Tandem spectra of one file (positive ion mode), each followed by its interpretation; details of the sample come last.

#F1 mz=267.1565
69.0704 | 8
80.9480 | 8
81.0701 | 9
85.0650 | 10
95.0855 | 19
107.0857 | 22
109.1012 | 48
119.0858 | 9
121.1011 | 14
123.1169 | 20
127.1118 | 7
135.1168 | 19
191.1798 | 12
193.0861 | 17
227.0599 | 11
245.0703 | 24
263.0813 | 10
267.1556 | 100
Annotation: The ion is C13H24NaO4+. This ion alone may not settle the call. Eluted at 3.8 min.
Fragment ions: 69.0704 = C5H9+ | 81.0701 = C6H9+ | 85.0650 = C5H9O+ | 95.0855 = C7H11+ | 107.0857 = C8H11+ | 109.1012 = C8H13+ | 119.0858 = C9H11+ | 121.1011 = C9H13+ | 123.1169 = C9H15+ | 127.1118 = C8H15O+ | 135.1168 = C10H15+ | 267.1556 = precursor

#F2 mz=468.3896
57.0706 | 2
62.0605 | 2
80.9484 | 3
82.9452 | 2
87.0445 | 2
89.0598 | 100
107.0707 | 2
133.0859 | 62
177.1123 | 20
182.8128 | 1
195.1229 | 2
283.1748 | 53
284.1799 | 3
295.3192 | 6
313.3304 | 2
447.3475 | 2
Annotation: Ion C24H54NO7+, likely [M+NH4]+ of C24H50O7; structure open. Eluted at 4.9 min.
Chance of each structure for C24H50O7 [M+NH4]+: Hexaethylene glycol monododecyl ether, CCCCCCCCCCCCOCCOCCOCCOCCOCCOCCO: 0.15 | CCCCCCCCCCC(C)OCCOCCOCCOCCOCCOCCO (in silico): 0.05 | CCCCCCCC(CCCC)OCCOCCOCCOCCOCCOCCO: 0.04 | not listed: 0.76
Fragment ions: 283.1748 = C12H27O7+

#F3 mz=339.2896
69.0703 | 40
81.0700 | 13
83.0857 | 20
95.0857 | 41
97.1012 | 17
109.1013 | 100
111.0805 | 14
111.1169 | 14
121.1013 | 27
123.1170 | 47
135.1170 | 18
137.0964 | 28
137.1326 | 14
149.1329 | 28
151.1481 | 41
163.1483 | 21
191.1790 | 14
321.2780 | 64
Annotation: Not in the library, but it fragments like FA 18:2;O offset by +42.0470 = +C3H6. Likely C21H38O3, observed as [M+H]+. The link is tentative. Eluted at 4.9 min.
Fragment ions: 69.0703 = C5H9+ | 81.0700 = C6H9+ | 83.0857 = C6H11+ | 95.0857 = C7H11+ | 97.1012 = C7H13+ | 109.1013 = C8H13+ | 111.0805 = C7H11O+ | 111.1169 = C8H15+ | 121.1013 = C9H13+ | 123.1170 = C9H15+ | 135.1170 = C10H15+ | 137.1326 = C10H17+ | 149.1329 = C11H17+ | 151.1481 = C11H19+ | 163.1483 = C12H19+ | 191.1790 = C14H23+ | 321.2780 = C21H37O2+ (loss of H2O)

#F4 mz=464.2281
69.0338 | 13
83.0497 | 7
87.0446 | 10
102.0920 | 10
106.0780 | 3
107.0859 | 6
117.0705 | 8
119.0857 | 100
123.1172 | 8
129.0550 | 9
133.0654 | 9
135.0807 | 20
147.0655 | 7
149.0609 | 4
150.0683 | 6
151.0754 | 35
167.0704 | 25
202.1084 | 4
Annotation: Ion C24H34NO8+, likely [M+NH4]+ of C24H30O8; structure open. Eluted at 3.3 min.
Chance of each structure for C24H30O8 [M+NH4]+: COc1ccc(C2OCC3OC(c4ccc(C)c(C)c4)OC(C(O)CO)C3O2)cc1OC: 0.16 | COc1ccc(C2OC3COC(c4ccc(C)c(C)c4)OC3C(C(O)CO)O2)cc1OC: 0.03 | not listed: 0.81
Fragment ions: 69.0338 = C4H5O+ | 83.0497 = C5H7O+ | 87.0446 = C4H7O2+ | 107.0859 = C8H11+ | 117.0705 = C9H9+ | 119.0857 = C9H11+ | 123.1172 = C9H15+ | 129.0550 = C6H9O3+ | 133.0654 = C9H9O+ | 135.0807 = C9H11O+ | 147.0655 = C6H11O4+ | 151.0754 = C9H11O2+ | 167.0704 = C9H11O3+

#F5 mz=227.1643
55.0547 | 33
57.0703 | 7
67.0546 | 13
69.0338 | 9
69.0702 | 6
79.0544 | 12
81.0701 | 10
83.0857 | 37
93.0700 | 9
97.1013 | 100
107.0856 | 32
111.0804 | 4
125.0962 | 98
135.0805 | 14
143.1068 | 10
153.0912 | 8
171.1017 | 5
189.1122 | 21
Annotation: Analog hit: Azelaic acid | O=C(O)CCCCCCCC(=O)O | [M+H-H2O]+ | delta +56.0626 | +C4H8. Ion formula C13H23O3+. Likely change: C4H8 more (longer chain). The link is tentative. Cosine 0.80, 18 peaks. Eluted at 3.8 min.
Fragment ions: 55.0547 = C4H7+ | 67.0546 = C5H7+ | 69.0338 = C4H5O+ | 69.0702 = C5H9+ | 79.0544 = C6H7+ | 81.0701 = C6H9+ | 83.0857 = C6H11+ | 93.0700 = C7H9+ | 97.1013 = C7H13+ | 107.0856 = C8H11+ | 111.0804 = C7H11O+ | 125.0962 = C8H13O+ | 143.1068 = C8H15O2+ (loss of C5H8O) | 171.1017 = C9H15O3+ (loss of C4H8)

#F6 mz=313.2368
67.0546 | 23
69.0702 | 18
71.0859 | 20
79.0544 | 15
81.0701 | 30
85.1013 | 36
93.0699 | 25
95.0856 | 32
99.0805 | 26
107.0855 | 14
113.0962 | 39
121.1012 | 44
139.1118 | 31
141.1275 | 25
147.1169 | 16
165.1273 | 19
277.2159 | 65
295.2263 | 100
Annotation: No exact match. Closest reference: FA 18:1;O2 ([M+H-H2O]+ 297.2424), shifted by +15.9949 (+O). Ion formula C18H33O4+. Suggests an extra oxygen (hydroxylated or oxidized form). The formula is firmer than the structure. Eluted at 3.3 min.
Fragment ions: 67.0546 = C5H7+ | 69.0702 = C5H9+ | 71.0859 = C5H11+ | 79.0544 = C6H7+ | 81.0701 = C6H9+ | 85.1013 = C6H13+ | 93.0699 = C7H9+ | 95.0856 = C7H11+ | 99.0805 = C6H11O+ | 107.0855 = C8H11+ | 113.0962 = C7H13O+ | 121.1012 = C9H13+ | 139.1118 = C9H15O+ | 147.1169 = C11H15+ | 165.1273 = C11H17O+ | 277.2159 = C18H29O2+ (loss of 2 H2O) | 295.2263 = C18H31O3+ (loss of H2O)

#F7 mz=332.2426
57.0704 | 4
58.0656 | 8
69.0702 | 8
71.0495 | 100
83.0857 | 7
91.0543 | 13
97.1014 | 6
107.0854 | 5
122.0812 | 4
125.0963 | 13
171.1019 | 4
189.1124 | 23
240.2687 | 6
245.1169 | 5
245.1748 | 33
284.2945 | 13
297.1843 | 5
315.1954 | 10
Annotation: Ion C17H34NO5+, likely [M+NH4]+ of C17H30O5; structure open. Likely class: Fatty Acyls. Eluted at 4.3 min.
Fragment ions: 57.0704 = C4H9+ | 69.0702 = C5H9+ | 71.0495 = C4H7O+ | 83.0857 = C6H11+ | 91.0543 = C7H7+ | 97.1014 = C7H13+ | 107.0854 = C8H11+ | 125.0963 = C8H13O+ | 189.1124 = C9H17O4+ | 245.1748 = C13H25O4+ (loss of C4H9NO)

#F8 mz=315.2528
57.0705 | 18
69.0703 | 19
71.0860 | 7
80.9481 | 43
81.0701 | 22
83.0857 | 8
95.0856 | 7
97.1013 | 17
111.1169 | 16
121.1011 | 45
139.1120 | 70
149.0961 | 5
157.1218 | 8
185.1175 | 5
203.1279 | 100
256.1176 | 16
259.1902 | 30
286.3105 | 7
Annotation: [M+H]+ of C18H34O4. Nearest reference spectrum Dibutyl sebacate, CCCCOC(=O)CCCCCCCCC(=O)OCCCC; the fit is partial, so an isomer is as likely. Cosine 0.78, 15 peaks. Eluted at 5.4 min.
Fragment ions: 57.0705 = C4H9+ | 69.0703 = C5H9+ | 81.0701 = C6H9+ | 95.0856 = C7H11+ | 97.1013 = C7H13+ | 111.1169 = C8H15+ | 121.1011 = C9H13+ | 139.1120 = C9H15O+ | 149.0961 = C10H13O+ | 157.1218 = C9H17O2+ | 185.1175 = C10H17O3+ | 203.1279 = C10H19O4+ | 259.1902 = C14H27O4+ (loss of C4H8)

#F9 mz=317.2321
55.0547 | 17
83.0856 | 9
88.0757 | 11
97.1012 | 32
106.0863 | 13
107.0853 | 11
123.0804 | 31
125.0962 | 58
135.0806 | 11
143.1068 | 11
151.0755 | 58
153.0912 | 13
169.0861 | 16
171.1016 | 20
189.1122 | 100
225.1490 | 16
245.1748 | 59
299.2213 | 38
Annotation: Ion C17H33O5+, likely [M+H]+ of C17H32O5; structure open. Likely class: Fatty Acyls. Eluted at 4.2 min.
Fragment ions: 55.0547 = C4H7+ | 83.0856 = C6H11+ | 97.1012 = C7H13+ | 107.0853 = C8H11+ | 123.0804 = C8H11O+ | 125.0962 = C8H13O+ | 135.0806 = C9H11O+ | 143.1068 = C8H15O2+ | 151.0755 = C9H11O2+ | 153.0912 = C9H13O2+ | 169.0861 = C9H13O3+ | 171.1016 = C9H15O3+ | 189.1122 = C9H17O4+ | 245.1748 = C13H25O4+ (loss of C4H8O) | 299.2213 = C17H31O4+ (loss of H2O)

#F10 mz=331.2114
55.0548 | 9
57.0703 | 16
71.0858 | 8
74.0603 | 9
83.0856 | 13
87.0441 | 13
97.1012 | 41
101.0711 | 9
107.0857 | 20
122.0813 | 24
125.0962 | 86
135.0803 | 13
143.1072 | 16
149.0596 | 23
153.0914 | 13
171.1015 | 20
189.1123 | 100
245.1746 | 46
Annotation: Ion C17H31O6+, likely [M+H]+ of C17H30O6; structure open. Eluted at 4.1 min.
Chance of each structure for C17H30O6 [M+H]+: O=C(O)CCCCCCCOC(=O)CCCCCCCC(=O)O (in silico): 0.10 | not listed: 0.90
Fragment ions: 55.0548 = C4H7+ | 57.0703 = C4H9+ | 71.0858 = C5H11+ | 83.0856 = C6H11+ | 87.0441 = C4H7O2+ | 97.1012 = C7H13+ | 107.0857 = C8H11+ | 125.0962 = C8H13O+ | 135.0803 = C9H11O+ | 143.1072 = C8H15O2+ | 149.0596 = C9H9O2+ | 153.0914 = C9H13O2+ | 171.1015 = C9H15O3+ | 189.1123 = C9H17O4+ | 245.1746 = C13H25O4+ (loss of C4H6O2)

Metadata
Source given for the study: environmental samples
Acquired on: Q Exactive
Preparation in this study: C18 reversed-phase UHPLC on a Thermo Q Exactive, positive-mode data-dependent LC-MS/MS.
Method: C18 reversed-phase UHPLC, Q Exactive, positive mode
Study: EMP 500 Metabolomics
